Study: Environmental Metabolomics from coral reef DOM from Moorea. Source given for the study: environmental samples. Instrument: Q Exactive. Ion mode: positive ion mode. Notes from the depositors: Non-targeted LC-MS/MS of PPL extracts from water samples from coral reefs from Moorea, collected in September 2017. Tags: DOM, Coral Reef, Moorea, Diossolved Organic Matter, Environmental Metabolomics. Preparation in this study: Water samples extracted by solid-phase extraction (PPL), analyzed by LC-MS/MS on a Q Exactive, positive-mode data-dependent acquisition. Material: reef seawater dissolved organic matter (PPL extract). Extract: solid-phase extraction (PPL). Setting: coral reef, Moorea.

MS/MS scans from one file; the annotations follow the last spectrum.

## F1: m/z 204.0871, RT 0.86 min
84.0446	34% C4H6NO+
85.0285	4%
96.0444	12% C5H6NO+
97.0285	9% C5H5O2+
98.0601	14% C5H8NO+
99.0440	5% C5H7O2+
109.0286	4% C6H5O2+ loss of C2H9NO3
114.0550	4% C5H8NO2+ loss of C3H6O3
126.0551	70% C6H8NO2+ loss of C2H6O3
127.0391	5% C6H7O3+ loss of C2H7NO2
138.0551	100% C7H8NO2+ loss of CH6O3
144.0656	44% C6H10NO3+ loss of C2H4O2
162.0761	4% C6H12NO4+ loss of C2H2O
168.0656	14% C8H10NO3+ loss of 2 H2O
186.0763	13% C8H12NO4+ loss of H2O
204.0862	10% C8H14NO5+ (precursor)
## F2: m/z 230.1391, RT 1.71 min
83.0858	19% C6H11+
84.0446	39% C4H6NO+
102.0551	26% C4H8NO2+
130.0501	60% C5H8NO3+
148.0607	52% C5H10NO4+ loss of C6H10
170.0811	2%
184.1336	4% C10H18NO2+ loss of CH2O2
188.0916	2%
230.1386	100% C11H20NO4+ (precursor)
## F3: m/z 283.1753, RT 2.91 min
89.0598	100% C4H9O2+
133.0861	47% C6H13O3+
177.1124	9% C8H17O4+
283.1750	11% C12H27O7+ (precursor)
## F4: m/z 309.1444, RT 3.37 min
84.0446	15% C4H6NO+
121.0649	100% C8H9O+
124.0761	4%
130.0500	48% C5H8NO3+
138.0915	37% C8H12NO+
145.1017	3%
157.1013	4%
172.0604	6% C7H10NO4+
189.0907	5%
203.1186	5% C12H15N2O+
204.1021	56% C12H14NO2+
217.0867	4%
221.1291	18% C12H17N2O2+ loss of C3H4O3
231.1131	10%
235.0604	4%
246.1124	4%
247.1454	4%
249.1242	24% C13H17N2O3+ loss of C2H4O2
250.1077	9% C13H16NO4+ loss of C2H5NO
263.1384	11% C14H19N2O3+ loss of CH2O2
267.1340	11% C13H19N2O4+ loss of C2H2O
273.1203	4%
277.0708	4%
277.1186	12%
291.1333	22% C15H19N2O4+ loss of H2O
291.1712	5%
292.1184	6%
309.1447	64% C15H21N2O5+ (precursor)
## F5: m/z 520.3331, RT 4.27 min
87.0442	9% C4H7O2+
89.0598	100% C4H9O2+
131.0703	3% C6H11O3+
133.0860	69% C6H13O3+
177.1123	21% C8H17O4+
221.1388	4% C10H21O5+
503.3066	10% C22H47O12+ loss of NH3
## F6: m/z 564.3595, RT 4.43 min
87.0442	11% C4H7O2+
89.0598	100% C4H9O2+
131.0704	4% C6H11O3+
133.0860	69% C6H13O3+
177.1123	19% C8H17O4+
221.1387	3% C10H21O5+
547.3329	7% C24H51O13+ loss of NH3
## F7: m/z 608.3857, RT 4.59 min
87.0442	13% C4H7O2+
89.0598	100% C4H9O2+
131.0705	4%
133.0861	68% C6H13O3+
177.1124	20% C8H17O4+
591.3591	5%
## F8: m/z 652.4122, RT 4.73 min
87.0443	16% C4H7O2+
89.0599	100% C4H9O2+
131.0705	5% C6H11O3+
133.0861	70% C6H13O3+
175.0968	3% C8H15O4+
177.1124	20% C8H17O4+
635.3868	4% C28H59O15+ loss of NH3
## F9: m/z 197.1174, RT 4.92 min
91.0542	5% C7H7+
93.0699	11% C7H9+
95.0492	3% C6H7O+
105.0699	7% C8H9+ loss of C3H8O3
107.0856	36% C8H11+ loss of C3H6O3
109.1012	4% C8H13+ loss of C3H4O3
119.0855	5% C9H11+ loss of C2H6O3
121.0648	4% C8H9O+ loss of C3H8O2
133.1012	35% C10H13+ loss of CH2O2 + H2O
135.1168	54% C10H15+ loss of CH2O3
137.0597	3% C8H9O2+ loss of C3H8O
137.0961	4% C9H13O+ loss of C2H4O2
151.1118	5% C10H15O+ loss of CH2O2
161.0962	30% C11H13O+ loss of 2 H2O
179.1067	100% C11H15O2+ loss of H2O
197.1172	89% C11H17O3+ (precursor)
## F10: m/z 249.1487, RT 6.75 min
83.0493	12% C5H7O+
105.0701	17% C8H9+
119.0857	22% C9H11+
121.1015	13% C9H13+
131.0855	13% C10H11+
133.1012	25% C10H13+
143.0858	17% C11H11+
145.1011	16% C11H13+
147.0806	17% C10H11O+
147.1170	13% C11H15+
157.1017	15% C12H13+ loss of C3H8O3
159.1165	12% C12H15+ loss of C3H6O3
161.0598	13% C10H9O2+ loss of C5H12O
161.0962	31% C11H13O+ loss of C4H8O2
165.0912	12% C10H13O2+ loss of C5H8O
171.1169	15% C13H15+ loss of C2H6O3
175.0753	19% C11H11O2+ loss of C4H10O
175.1121	16% C12H15O+ loss of C3H6O2
189.0548	23%
189.0911	31% C12H13O2+ loss of C3H8O
189.1274	35% C13H17O+ loss of C2H4O2
203.1066	21% C13H15O2+ loss of C2H6O
203.1427	14% C14H19O+ loss of CH2O2
217.0865	13%
217.1216	14% C14H17O2+ loss of CH4O
231.1021	19%
231.1377	30% C15H19O2+ loss of H2O
249.1483	100% C15H21O3+ (precursor)
## F11: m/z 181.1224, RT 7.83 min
79.0544	1% C6H7+
81.0701	2% C6H9+
93.0700	4% C7H9+ loss of C4H8O2
95.0856	6% C7H11+ loss of C4H6O2
105.0699	1% C8H9+ loss of C3H8O2
107.0856	11% C8H11+ loss of C3H6O2
109.1013	1% C8H13+ loss of C3H4O2
119.0856	1% C9H11+ loss of C2H6O2
121.0649	1% C8H9O+ loss of C3H8O
121.1013	7% C9H13+ loss of C2H4O2
123.0805	2% C8H11O+ loss of C3H6O
125.0598	2% C7H9O2+ loss of C4H8
135.1169	23% C10H15+ loss of CH2O2
137.1327	1% C10H17+ loss of CO2
139.0755	4% C8H11O2+ loss of C3H6
145.1013	6% C11H13+ loss of 2 H2O
149.0962	1%
153.1275	1% C10H17O+ loss of CO
163.1119	18% C11H15O+ loss of H2O
181.1224	100% C11H17O2+ (precursor)
## F12: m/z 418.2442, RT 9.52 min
83.0494	4% C5H7O+
101.0598	19% C5H9O2+
111.0442	42% C6H7O2+
129.0547	55% C6H9O3+
147.0653	29% C6H11O4+
183.1018	26% C10H15O3+
201.1123	100% C10H17O4+
255.1592	6% C14H23O4+
311.1488	4%
329.1596	13%
401.2177	30% C20H33O8+ loss of NH3
## F13: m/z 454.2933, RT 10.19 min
81.0701	5% C6H9+
83.0856	3%
85.1014	4%
95.0856	6% C7H11+
103.0755	3%
109.1014	6% C8H13+
155.0106	5% C3H8O5P+
185.1538	65% C11H21O2+
209.1333	3%
282.2790	10% C18H36NO+
313.2736	100% C19H37O3+
353.0545	11%
393.2411	4%
422.3427	4%
## F14: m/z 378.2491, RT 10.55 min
111.0077	3% C5H3O3+
129.0183	100% C5H5O4+
139.0027	5%
157.0134	7% C6H5O5+
185.0810	75% C9H13O4+
259.1541	13% C13H23O5+
## F15: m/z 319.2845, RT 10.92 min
85.1014	18% C6H13+
89.0599	100%
107.0704	4% C4H11O3+
133.0861	21%
151.0967	28% C6H15O4+
## F16: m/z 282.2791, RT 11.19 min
79.0544	10%
81.0701	45% C6H9+
83.0857	84% C6H11+
85.1013	15% C6H13+
86.0602	14% C4H8NO+
93.0700	23% C7H9+
95.0856	53% C7H11+
97.0649	25% C6H9O+
97.1012	79% C7H13+
100.0757	28% C5H10NO+
107.0856	25% C8H11+
109.1013	33% C8H13+
111.0805	25% C7H11O+
111.1169	35% C8H15+
114.0914	29% C6H12NO+
121.1012	37% C9H13+
123.1169	15% C9H15+
125.0962	18% C8H13O+
128.1071	16% C7H14NO+
135.1169	46% C10H15+
139.1118	13% C9H15O+
142.1227	9% C8H16NO+
149.1326	32% C11H17+
163.1482	19%
177.1639	10%
247.2421	49% C18H31+ loss of H2O + NH3
265.2526	38% C18H33O+ loss of NH3
282.2790	100% C18H36NO+ (precursor)
## F17: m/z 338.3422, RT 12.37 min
81.0701	45% C6H9+
83.0858	77% C6H11+
85.1014	20% C6H13+
86.0602	11% C4H8NO+
93.0701	18% C7H9+
95.0857	53% C7H11+
97.0649	20% C6H9O+
97.1013	73% C7H13+
100.0758	22% C5H10NO+
107.0857	23% C8H11+
109.1013	32% C8H13+
111.0806	23% C7H11O+
111.1170	35% C8H15+
114.0915	26% C6H12NO+
121.1013	34% C9H13+
123.1169	17% C9H15+
125.0963	16% C8H13O+
125.1327	11% C9H17+
128.1072	14% C7H14NO+
135.1170	39% C10H15+
139.1119	12% C9H15O+
149.1328	27% C11H17+
153.1276	9% C10H17O+
163.1484	16% C12H19+
177.1640	10% C13H21+
303.3045	39% C22H39+ loss of H2O + NH3
321.3154	49% C22H41O+ loss of NH3
338.3414	100% C22H44NO+ (precursor)

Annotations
F1 (204.0871): C8H15NO6, seen as [M+H-H2O]+. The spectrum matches N-acetylglucosamine, CC(=O)NC1C(O)OC(CO)C(O)C1O (MSI level 2). The spectrum does not separate it from N-Acetyl-D-Mannosamine (CC(=O)NC(C=O)C(O)C(O)C(O)CO).
F2 (230.1391): C11H19NO4, [M+H]+, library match (level 2). SMILES O=C(O)CCC(NC1CCCCC1)C(=O)O
F3 (283.1753): Putatively Hexaethylene glycol (C12H26O7, [M+H]+): OCCOCCOCCOCCOCCOCCO
F4 (309.1444): [M+H]+ of C15H20N2O5; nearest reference CC(=O)NC(CCC(=O)O)C(=O)NCCc1ccc(O)cc1, or a close isomer.
F5 (520.3331): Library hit: undecaethylene glycol; C22H46O12; [M+NH4]+; OCCOCCOCCOCCOCCOCCOCCOCCOCCOCCOCCO.
F6 (564.3595): [M+NH4]+ of dodecaethylene glycol (C24H50O13); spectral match. OCCOCCOCCOCCOCCOCCOCCOCCOCCOCCOCCOCCO
F7 (608.3857): Formula C26H54O14, ion [M+NH4]+. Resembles HO-PEG13-OH (OCCOCCOCCOCCOCCOCCOCCOCCOCCOCCOCCOCCOCCO) but not peak for peak; possibly an isomer.
F8 (652.4122): [M+NH4]+ of C28H58O15. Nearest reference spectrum HO-PEG14-OH, OCCOCCOCCOCCOCCOCCOCCOCCOCCOCCOCCOCCOCCOCCO; the fit is partial, so an isomer is as likely.
F9 (197.1174): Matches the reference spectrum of Loliolide. Formula C11H16O3, ion [M+H]+, structure CC1(C)CC(O)CC2(C)OC(=O)C=C12.
F10 (249.1487): Best formula C15H20O3 as [M+H]+; not identified further.
F11 (181.1224): C11H16O2, seen as [M+H]+. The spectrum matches Dihydroactinidiolide, CC1(C)CCCC2(C)OC(=O)C=C12 (MSI level 2).
F12 (418.2442): C20H32O8, [M+NH4]+: (AA-BD)2 cylic or an isomer (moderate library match). O=C1CCCCC(=O)OCCCCOC(=O)CCCCC(=O)OCCCCO1
F13 (454.2933): Lipid: LPE 16:0 (C21H44NO7P, [M+H]+).
F14 (378.2491): Level 2: Tributyl citrate | C18H32O7 | [M+NH4]+ | CCCCOC(=O)CC(O)(CC(=O)OCCCC)C(=O)OCCCC
F15 (319.2845): Tentative: Triethylene Glycol Monododecyl Ether (C18H38O4, [M+H]+), C(CCCCCCC)CCCCOCCOCCOCCO, or a close isomer. Chain, branch and double-bond positions are not determined.
F16 (282.2791): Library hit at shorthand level: FA 18:1 amide | C18H35NO | [M+H]+. The chain is known only by its carbons and double bonds.
F17 (338.3422): FA 22:1 amide, C22H43NO, [M+H]+ (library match).
